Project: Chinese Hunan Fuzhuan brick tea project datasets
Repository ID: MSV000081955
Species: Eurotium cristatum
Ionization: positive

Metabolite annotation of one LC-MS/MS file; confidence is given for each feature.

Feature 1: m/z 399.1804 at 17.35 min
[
399.180=100% = C23H27O6+ precursor
355.155=82% = C21H23O5+ (C2H4O lost)
284.105=74% = C17H16O4+•
269.081=43% = C16H13O4+
283.097=38% = C17H15O4+
353.270=28%
381.168=11%
293.248=10%
267.102=10% = C17H15O3+
256.074=6%
239.106=4%
241.086=4% = C15H13O3+
179.106=4% = C11H15O2+
257.081=3% = C15H13O4+
55.055=3% = C4H7+
57.070=3%
205.881=3%
255.066=3%
69.070=3%
290.716=2%
164.044=2%
56.968=2%
]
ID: Ion formula probably C23H27O6+.

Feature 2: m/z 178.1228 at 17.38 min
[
178.123=100% = C11H16NO+ precursor
91.055=52% = C7H7+ (C4H9NO lost)
119.049=42% = C8H7O+ (C3H9N lost)
58.066=21% = C3H8N+
59.074=2%
88.022=1%
]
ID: Ion formula C11H16NO+; adduct and structure open. Likely class: Benzene and substituted derivatives.
Structure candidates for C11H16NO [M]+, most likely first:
  (3-formylphenyl)methyl-trimethylazanium, C[N+](C)(C)Cc1cccc(C=O)c1 (27%)
  (2-formylphenyl)methyl-trimethylazanium, C[N+](C)(C)Cc1ccccc1C=O (27%)
  trimethyl(phenacyl)azanium, C[N+](C)(C)CC(=O)c1ccccc1 (16%)
  (4-formylphenyl)methyl-trimethylazanium, C[N+](C)(C)Cc1ccc(C=O)cc1 (4%)
  none of these (26%)

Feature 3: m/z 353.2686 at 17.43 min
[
293.248=100% = C19H33O2+ (C2H4O2 lost)
353.268=46% = C21H37O4+ precursor
267.269=15% = C18H35O+ (C3H2O3 lost)
57.070=14% = C4H9+
68.997=13% = C3HO2+
69.070=12% = C5H9+
71.086=7% = C5H11+
67.054=6% = C5H7+
81.070=5% = C6H9+
95.086=5% = C7H11+
55.055=5% = C4H7+
275.237=5% = C19H31O+ (C2H6O3 lost)
79.054=4% = C6H7+
335.258=4%
83.086=4%
121.102=3%
93.070=3%
89.975=3%
325.361=3%
107.086=3%
232.144=3%
85.101=3%
]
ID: Ion formula C21H37O4+; adduct and structure open.

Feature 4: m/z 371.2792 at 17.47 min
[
353.269=100% = C21H37O4+ (H2O lost)
293.247=49% = C19H33O2+ (C2H6O3 lost)
68.997=17% = C3HO2+
57.070=12% = C4H9+
71.086=8% = C5H11+
93.070=8% = C7H9+
69.070=5% = C5H9+
55.055=5% = C4H7+
335.259=5% = C21H35O3+ (2 H2O lost)
81.070=5% = C6H9+
67.055=4%
267.269=4%
95.086=4%
79.054=3%
135.117=3%
109.101=2%
99.960=2%
]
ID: C21H39O5+; most likely C21H38O5 as [M+H]+. No structure assigned.

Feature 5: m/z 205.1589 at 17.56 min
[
173.133=100% = C13H17+ (CH4O lost)
131.086=79% = C10H11+ (C4H10O lost)
145.101=44% = C11H13+ (C3H8O lost)
133.102=26% = C10H13+ (C4H8O lost)
91.054=25% = C7H7+
105.070=25% = C8H9+
119.086=18% = C9H11+ (C5H10O lost)
143.086=16% = C11H11+ (C3H10O lost)
117.070=14% = C9H9+ (C5H12O lost)
129.070=13%
205.158=12% = C14H21O+ precursor
177.127=11% = C12H17O+ (C2H4 lost)
158.109=10% = C12H14+•
144.093=10%
163.076=10%
187.112=9%
159.117=8% = C12H15+ (C2H6O lost)
115.054=7%
130.078=6%
116.062=6%
145.065=6%
187.148=5% = C14H19+ (H2O lost)
]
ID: Ion formula C14H21O+; adduct and structure open.

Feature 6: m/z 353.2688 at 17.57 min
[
293.248=100% = C19H33O2+ (C2H4O2 lost)
353.269=47% = C21H37O4+ precursor
68.997=34% = C3HO2+
57.070=26% = C4H9+
55.055=17% = C4H7+
69.070=16% = C5H9+
93.070=15% = C7H9+
71.086=15% = C5H11+
67.055=12% = C5H7+
247.243=7% = C18H31+
83.086=7% = C6H11+
267.270=7% = C18H35O+ (C3H2O3 lost)
335.259=6% = C21H35O3+ (H2O lost)
121.101=6% = C9H13+
79.054=6% = C6H7+
95.086=6% = C7H11+
81.070=6% = C6H9+
97.101=5% = C7H13+
275.238=5% = C19H31O+ (C2H6O3 lost)
111.117=4% = C8H15+
265.249=4%
91.055=4%
]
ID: Ion formula C21H37O4+; adduct and structure open.

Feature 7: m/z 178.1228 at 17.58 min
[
178.123=100% = C11H16NO+ precursor
91.054=46% = C7H7+ (C4H9NO lost)
119.049=42% = C8H7O+ (C3H9N lost)
58.066=19% = C3H8N+
131.073=3%
59.073=3%
88.022=3%
132.081=1%
]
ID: Ion formula C11H16NO+; adduct and structure open.
Structure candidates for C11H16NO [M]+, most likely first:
  (3-formylphenyl)methyl-trimethylazanium, C[N+](C)(C)Cc1cccc(C=O)c1 (27%)
  (2-formylphenyl)methyl-trimethylazanium, C[N+](C)(C)Cc1ccccc1C=O (27%)
  trimethyl(phenacyl)azanium, C[N+](C)(C)CC(=O)c1ccccc1 (16%)
  (4-formylphenyl)methyl-trimethylazanium, C[N+](C)(C)Cc1ccc(C=O)cc1 (4%)
  none of these (26%)

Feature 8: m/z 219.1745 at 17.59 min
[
187.148=100% = C14H19+ (CH4O lost)
159.117=99% = C12H15+ (C3H8O lost)
131.086=92% = C10H11+ (C5H12O lost)
201.128=79%
143.086=40%
129.070=22%
219.173=18% = C15H23O+ precursor
173.132=10% = C13H17+ (C2H6O lost)
91.054=10% = C7H7+
158.109=9%
145.101=9% = C11H13+ (C4H10O lost)
105.070=8% = C8H9+
144.093=8%
130.078=8%
]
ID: Ion formula C15H23O+; adduct and structure open.

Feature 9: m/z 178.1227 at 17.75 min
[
178.123=100% = C11H16NO+ precursor
91.054=48% = C7H7+ (C4H9NO lost)
119.049=39% = C8H7O+ (C3H9N lost)
58.066=18% = C3H8N+
59.073=3%
]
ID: Ion formula C11H16NO+; adduct and structure open.
Structure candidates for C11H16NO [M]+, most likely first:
  (3-formylphenyl)methyl-trimethylazanium, C[N+](C)(C)Cc1cccc(C=O)c1 (27%)
  (2-formylphenyl)methyl-trimethylazanium, C[N+](C)(C)Cc1ccccc1C=O (27%)
  trimethyl(phenacyl)azanium, C[N+](C)(C)CC(=O)c1ccccc1 (16%)
  (4-formylphenyl)methyl-trimethylazanium, C[N+](C)(C)Cc1ccc(C=O)cc1 (4%)
  none of these (26%)

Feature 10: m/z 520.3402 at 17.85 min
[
520.341=100% = C26H51NO7P+ precursor
184.074=65% = C5H15NO4P+
86.097=39% = C5H12N+
104.107=28% = C5H14NO+
125.000=25% = C2H6O4P+
60.081=10% = C3H10N+
502.329=6%
71.073=5%
98.984=3% = H4O4P+
67.055=2%
]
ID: LPC 18:2, C26H50NO7P, [M+H]+; lysophosphatidylcholine by its class-specific fragments.

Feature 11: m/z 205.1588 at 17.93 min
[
187.148=100% = C14H19+ (H2O lost)
131.086=44% = C10H11+ (C4H10O lost)
145.101=34% = C11H13+ (C3H8O lost)
159.117=13% = C12H15+ (C2H6O lost)
93.070=12% = C7H9+
91.054=12% = C7H7+
163.112=9% = C11H15O+ (C3H6 lost)
205.158=8% = C14H21O+ precursor
107.086=8% = C8H11+ (C6H10O lost)
117.070=8% = C9H9+ (C5H12O lost)
105.070=8% = C8H9+
135.117=8% = C10H15+ (C4H6O lost)
133.101=7% = C10H13+ (C4H8O lost)
130.078=7%
143.086=7% = C11H11+ (C3H10O lost)
]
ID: Ion formula C14H21O+; adduct and structure open.
Structure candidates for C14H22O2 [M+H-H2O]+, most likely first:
  1-[3-(2-hydroxy-2-methylpropyl)phenyl]-2-methylpropan-2-ol, CC(C)(O)Cc1cccc(CC(C)(C)O)c1 (6%)
  1-[4-(2-hydroxy-2-methylpropyl)phenyl]-2-methylpropan-2-ol, CC(C)(O)Cc1ccc(CC(C)(C)O)cc1 (4%)
  1-[4-(1-hydroxy-2-methylpropyl)phenyl]-2-methylpropan-1-ol, CC(C)C(O)c1ccc(C(O)C(C)C)cc1 (3%)
  none of these (87%)

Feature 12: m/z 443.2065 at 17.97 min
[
443.207=100% = C25H31O7+ precursor
411.180=75% = C24H27O6+ (CH4O lost)
235.097=24% = C13H15O4+
193.086=24% = C11H13O3+
217.087=17% = C13H13O3+
207.102=11% = C12H15O3+
221.118=10% = C13H17O3+
415.213=7% = C24H31O6+ (CO lost)
189.091=7% = C12H13O2+
175.076=6% = C11H11O2+
177.091=6% = C11H13O2+
99.007=5% = C4H3O3+
69.073=4%
]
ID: Ion formula probably C25H31O7+.

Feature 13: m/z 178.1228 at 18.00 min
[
178.123=100% = C11H16NO+ precursor
91.054=54% = C7H7+ (C4H9NO lost)
119.050=45% = C8H7O+ (C3H9N lost)
58.066=20% = C3H8N+
158.815=6%
90.030=5%
]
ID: C11H16NO+; most likely C11H15NO as [M+H]+. No structure assigned.

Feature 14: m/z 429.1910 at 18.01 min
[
429.190=100% = C24H29O7+ precursor
207.102=31% = C12H15O3+
217.086=23% = C13H13O3+
235.096=18% = C13H15O4+
411.182=10% = C24H27O6+ (H2O lost)
189.091=9% = C12H13O2+
401.190=6%
193.086=6% = C11H13O3+
309.254=6%
99.963=5%
202.228=5%
128.107=5%
106.022=5%
53.049=4%
52.960=4%
]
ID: Ion formula C24H29O7+; adduct and structure open.

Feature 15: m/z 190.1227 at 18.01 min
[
190.122=100% = C12H16NO+ precursor
148.112=36% = C10H14N+ (C2H2O lost)
172.112=23% = C12H14N+ (H2O lost)
143.073=9% = C10H9N+•
120.081=7% = C8H10N+ (C4H6O lost)
144.081=7% = C10H10N+ (C2H6O lost)
156.081=7% = C11H10N+ (CH6O lost)
]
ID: C12H16NO+; most likely C12H15NO as [M+H]+. No structure assigned.

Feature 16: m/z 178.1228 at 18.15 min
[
178.123=100% = C11H16NO+ precursor
91.054=47% = C7H7+ (C4H9NO lost)
119.049=45% = C8H7O+ (C3H9N lost)
58.066=16% = C3H8N+
]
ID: Ion formula C11H16NO+; adduct and structure open.
Structure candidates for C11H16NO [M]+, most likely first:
  (3-formylphenyl)methyl-trimethylazanium, C[N+](C)(C)Cc1cccc(C=O)c1 (27%)
  (2-formylphenyl)methyl-trimethylazanium, C[N+](C)(C)Cc1ccccc1C=O (27%)
  trimethyl(phenacyl)azanium, C[N+](C)(C)CC(=O)c1ccccc1 (16%)
  (4-formylphenyl)methyl-trimethylazanium, C[N+](C)(C)Cc1ccc(C=O)cc1 (4%)
  none of these (26%)

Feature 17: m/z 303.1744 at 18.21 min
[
303.175=100% = C22H23O+ precursor
259.148=17% = C20H19+ (C2H4O lost)
244.125=16% = C19H16+•
229.101=13% = C18H13+ (C4H10O lost)
230.109=11% = C18H14+•
245.133=8% = C19H17+ (C3H6O lost)
285.164=8% = C22H21+ (H2O lost)
243.117=6% = C19H15+ (C3H8O lost)
215.085=6% = C17H11+ (C5H12O lost)
258.140=4% = C20H18+•
231.117=4% = C18H15+ (C4H8O lost)
257.133=4% = C20H17+ (C2H6O lost)
216.094=3% = C17H12+•
217.101=3% = C17H13+ (C5H10O lost)
255.117=3% = C20H15+ (C2H8O lost)
270.140=2% = C21H18+•
273.164=2% = C21H21+ (CH2O lost)
143.086=1% = C11H11+
128.062=1%
242.109=1%
159.081=1% = C11H11O+
228.094=1%
]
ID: Ion formula C22H23O+; adduct and structure open.

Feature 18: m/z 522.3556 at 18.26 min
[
184.074=100% = C5H15NO4P+
522.356=97% = C26H53NO7P+ precursor
86.097=58% = C5H12N+
125.000=40% = C2H6O4P+
60.081=14% = C3H10N+
98.984=7% = H4O4P+
71.073=3%
104.107=2%
]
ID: lysophosphatidylcholine; LPC 18:1; C26H52NO7P; [M+H]+.

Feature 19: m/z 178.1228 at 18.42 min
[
178.123=100% = C11H16NO+ precursor
119.049=49% = C8H7O+ (C3H9N lost)
91.054=45% = C7H7+ (C4H9NO lost)
58.066=10% = C3H8N+
61.992=4%
]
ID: Ion formula C11H16NO+; adduct and structure open.
Structure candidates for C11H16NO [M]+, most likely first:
  trimethyl(phenacyl)azanium, C[N+](C)(C)CC(=O)c1ccccc1 (26%)
  none of these (74%)

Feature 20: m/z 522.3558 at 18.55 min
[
522.356=100% = C26H53NO7P+ precursor
184.074=82% = C5H15NO4P+
86.097=56% = C5H12N+
125.000=31% = C2H6O4P+
104.107=29% = C5H14NO+
60.081=14% = C3H10N+
504.346=11% = C26H51NO6P+ (H2O lost)
71.073=8%
98.984=4% = H4O4P+
55.055=2%
258.716=2%
343.266=2%
82.956=2%
257.141=2%
]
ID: Level 3: LPC 18:1 | C26H52NO7P | [M+H]+.

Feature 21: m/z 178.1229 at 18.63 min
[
178.123=100% = C11H16NO+ precursor
91.054=49% = C7H7+ (C4H9NO lost)
119.049=45% = C8H7O+ (C3H9N lost)
58.066=16% = C3H8N+
171.896=5%
109.053=4%
]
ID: C11H16NO+; most likely C11H15NO as [M+H]+. No structure assigned.
Structure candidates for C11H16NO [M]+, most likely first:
  trimethyl(phenacyl)azanium, C[N+](C)(C)CC(=O)c1ccccc1 (12%)
  none of these (88%)

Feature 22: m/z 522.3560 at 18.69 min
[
184.074=100% = C5H15NO4P+
522.356=95% = C26H53NO7P+ precursor
86.097=49% = C5H12N+
125.000=31% = C2H6O4P+
104.107=23% = C5H14NO+
60.081=14% = C3H10N+
504.346=10% = C26H51NO6P+ (H2O lost)
71.073=3%
364.899=2%
]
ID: Level 3: LPC 18:1 | C26H52NO7P | [M+H]+. The chain is known only by its carbons and double bonds.

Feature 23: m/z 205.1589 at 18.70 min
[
173.133=100% = C13H17+ (CH4O lost)
131.086=70% = C10H11+ (C4H10O lost)
145.101=41% = C11H13+ (C3H8O lost)
149.024=36%
105.070=16% = C8H9+
91.054=15% = C7H7+
143.086=15% = C11H11+ (C3H10O lost)
133.101=14% = C10H13+ (C4H8O lost)
129.070=13%
205.159=12% = C14H21O+ precursor
158.109=12% = C12H14+•
117.070=5% = C9H9+ (C5H12O lost)
177.128=4% = C12H17O+ (C2H4 lost)
113.964=4%
130.078=4%
119.086=4%
154.990=4%
121.028=3%
57.070=3%
128.062=3%
144.093=3%
72.937=2%
]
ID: Ion formula C14H21O+; adduct and structure open.

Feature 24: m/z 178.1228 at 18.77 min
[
178.123=100% = C11H16NO+ precursor
91.054=48% = C7H7+ (C4H9NO lost)
119.050=40% = C8H7O+ (C3H9N lost)
58.066=20% = C3H8N+
90.112=5%
92.968=4%
]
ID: C11H16NO+; most likely C11H15NO as [M+H]+. No structure assigned.

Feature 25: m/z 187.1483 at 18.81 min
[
187.148=100% = C14H19+ precursor
131.086=85% = C10H11+ (C4H8 lost)
159.117=79% = C12H15+ (C2H4 lost)
143.086=40% = C11H11+ (C3H8 lost)
158.109=14% = C12H14+•
91.054=13% = C7H7+ (C7H12 lost)
129.070=11% = C10H9+ (C4H10 lost)
144.093=10% = C11H12+•
157.102=9% = C12H13+ (C2H6 lost)
130.078=8%
105.070=4% = C8H9+ (C6H10 lost)
145.102=4% = C11H13+ (C3H6 lost)
88.022=3%
128.062=3%
116.062=2%
93.057=2%
]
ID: Ion formula C14H19+; adduct and structure open.
